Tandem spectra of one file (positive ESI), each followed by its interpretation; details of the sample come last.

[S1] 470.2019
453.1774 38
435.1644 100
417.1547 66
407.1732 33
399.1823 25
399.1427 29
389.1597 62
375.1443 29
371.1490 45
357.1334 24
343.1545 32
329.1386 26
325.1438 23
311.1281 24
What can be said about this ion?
Likely formula C22H28O10 ([M+NH4]+, ion C22H32NO10+). Confidence 0.95. It comes off at 5.4 min.
Peak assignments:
- 311.1281 C19H19O4+
- 325.1438 C20H21O4+
- 329.1386 C19H21O5+
- 343.1545 C20H23O5+
- 357.1334 C20H21O6+
- 371.1490 C21H23O6+
- 375.1443 C20H23O7+
- 389.1597 C21H25O7+
- 417.1547 C22H25O8+
- 435.1644 C22H27O9+

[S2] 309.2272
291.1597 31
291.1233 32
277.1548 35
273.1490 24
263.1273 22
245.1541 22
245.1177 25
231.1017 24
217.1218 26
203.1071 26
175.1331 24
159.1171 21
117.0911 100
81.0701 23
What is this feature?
Likely formula C15H32O6 ([M+H]+, ion C15H33O6+). Confidence 0.96. It comes off at 5.7 min.
Peak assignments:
- 81.0701 C6H9+
- 117.0911 C6H13O2+
- 159.1171 C12H15+
- 175.1331 C9H19O3+

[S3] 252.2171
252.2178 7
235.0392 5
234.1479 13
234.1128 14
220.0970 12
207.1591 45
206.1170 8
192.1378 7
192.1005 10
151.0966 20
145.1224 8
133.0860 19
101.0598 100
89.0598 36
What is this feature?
Likely formula C12H26O4 ([M+NH4]+, ion C12H30NO4+). Confidence 0.90. It comes off at 5.4 min.
Peak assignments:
- 89.0598 C4H9O2+
- 101.0598 C5H9O2+
- 133.0860 C6H13O3+
- 151.0966 C6H15O4+
- 207.1591 C10H23O4+
- 252.2178 precursor

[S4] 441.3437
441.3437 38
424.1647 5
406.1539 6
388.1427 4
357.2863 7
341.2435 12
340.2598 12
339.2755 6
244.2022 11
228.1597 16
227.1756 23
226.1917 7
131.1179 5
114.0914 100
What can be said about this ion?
Best ion formula, uncertain: C23H45N4O4+. Confidence 0.68. It comes off at 5.3 min.
Peak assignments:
- 114.0914 C6H12NO+
- 131.1179 C6H15N2O+
- 226.1917 C12H24N3O+
- 227.1756 C12H23N2O2+
- 228.1597 C12H22NO3+
- 244.2022 C12H26N3O2+
- 339.2755 C18H35N4O2+
- 340.2598 C18H34N3O3+
- 341.2435 C18H33N2O4+
- 357.2863 C18H37N4O3+
- 441.3437 precursor

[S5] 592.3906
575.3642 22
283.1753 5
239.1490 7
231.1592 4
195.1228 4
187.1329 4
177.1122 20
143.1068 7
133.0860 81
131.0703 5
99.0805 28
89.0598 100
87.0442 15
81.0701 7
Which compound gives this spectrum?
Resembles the [M+NH4]+ spectrum of dodecaethylene glycol (OCCOCCOCCOCCOCCOCCOCCOCCOCCOCCOCCOCCO, m/z 564.3590); the precursor differs by +C2H4. (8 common, 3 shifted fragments) So [M+NH4]+ of C26H54O13. Treat the relationship as a lead only. It comes off at 5.4 min.
Peak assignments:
- 87.0442 C4H7O2+
- 89.0598 C4H9O2+
- 131.0703 C6H11O3+
- 133.0860 C6H13O3+
- 177.1122 C8H17O4+
- 575.3642 C26H55O13+

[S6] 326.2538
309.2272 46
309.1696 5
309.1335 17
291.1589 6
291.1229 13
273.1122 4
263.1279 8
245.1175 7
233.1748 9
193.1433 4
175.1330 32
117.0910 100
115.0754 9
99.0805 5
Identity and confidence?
Likely formula C15H32O6 ([M+NH4]+, ion C15H36NO6+). Likely class: Organooxygen compounds. Confidence 1.00. It comes off at 5.6 min.
Peak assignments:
- 99.0805 C6H11O+
- 115.0754 C6H11O2+
- 117.0910 C6H13O2+
- 175.1330 C9H19O3+
- 193.1433 C9H21O4+
- 233.1748 C12H25O4+
- 309.2272 C15H33O6+

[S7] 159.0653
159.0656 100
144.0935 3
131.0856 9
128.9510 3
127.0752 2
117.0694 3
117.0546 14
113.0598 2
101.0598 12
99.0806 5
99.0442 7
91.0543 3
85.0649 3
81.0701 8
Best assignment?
Ion formula C7H11O4+; adduct and structure open. Possibly formed in the source. Confidence 1.00. It comes off at 5.1 min.
Peak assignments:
- 81.0701 C6H9+
- 85.0649 C5H9O+
- 99.0442 C5H7O2+
- 101.0598 C5H9O2+
- 113.0598 C6H9O2+
- 117.0546 C5H9O3+
- 159.0656 precursor

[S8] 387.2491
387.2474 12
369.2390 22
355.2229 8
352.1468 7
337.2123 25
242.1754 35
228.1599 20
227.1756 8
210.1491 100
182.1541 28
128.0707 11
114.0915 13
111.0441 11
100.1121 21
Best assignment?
Likely formula C19H34N2O6 ([M+H]+, ion C19H35N2O6+). Confidence 0.99. It comes off at 5.4 min.
Peak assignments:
- 100.1121 C6H14N+
- 111.0441 C6H7O2+
- 114.0915 C6H12NO+
- 128.0707 C6H10NO2+
- 182.1541 C11H20NO+
- 210.1491 C12H20NO2+
- 227.1756 C12H23N2O2+
- 228.1599 C12H22NO3+
- 242.1754 C13H24NO3+
- 337.2123 C18H29N2O4+
- 355.2229 C18H31N2O5+
- 369.2390 C19H33N2O5+
- 387.2474 precursor

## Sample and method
Source given for the study: environmental samples
Acquired on: Q Exactive
Preparation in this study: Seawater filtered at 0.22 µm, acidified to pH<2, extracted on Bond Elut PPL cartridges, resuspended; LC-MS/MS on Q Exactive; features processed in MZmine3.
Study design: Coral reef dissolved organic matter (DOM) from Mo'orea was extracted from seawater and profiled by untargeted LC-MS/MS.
Material: seawater DOM (PPL extract)
Setting: coral reef, Mo'orea
Method: Q Exactive LC-MS/MS, PPL extract
Project: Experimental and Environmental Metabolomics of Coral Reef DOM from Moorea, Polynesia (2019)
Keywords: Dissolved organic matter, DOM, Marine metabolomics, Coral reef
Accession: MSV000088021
